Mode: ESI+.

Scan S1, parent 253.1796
strong (>30%): 67.055 [C5H7+] 81.070 [C6H9+] 93.070 [C7H9+] 253.180 [C15H25O3+ precursor]
medium (5-30%): 69.070 [C5H9+] 79.054 [C6H7+] 95.085 [C7H11+] 97.065 [C6H9O+] 107.085 [C8H11+] 149.132 [C11H17+]
ID: Ion formula C15H25O3+; adduct and structure open. RT = 5.9 min

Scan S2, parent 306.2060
strong (>30%): 71.086 [C5H11+] 80.050 [C5H6N+] 190.122 [C12H16NO+] 192.138 [C12H18NO+] 288.195 [C18H26NO2+ (loss of H2O)] 306.207 [C18H28NO3+ precursor]
medium (5-30%): 69.070 [C5H9+] 99.080 [C6H11O+] 124.039 [C6H6NO2+] 176.107 [C11H14NO+]
ID: Ion formula C18H28NO3+; adduct and structure open. RT = 5.9 min

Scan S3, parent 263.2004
strong (>30%): 67.055 [C5H7+] 81.070 [C6H9+] 93.070 [C7H9+] 95.085 [C7H11+] 107.085 [C8H11+] 109.101 [C8H13+] 121.101 133.101 245.226 263.201 [C17H27O2+ precursor]
ID: Ion formula C17H27O2+; adduct and structure open. Likely class: Fatty Acyls. RT = 5.9 min

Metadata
Source given for the study: environmental samples
MS platform: Q Exactive
Run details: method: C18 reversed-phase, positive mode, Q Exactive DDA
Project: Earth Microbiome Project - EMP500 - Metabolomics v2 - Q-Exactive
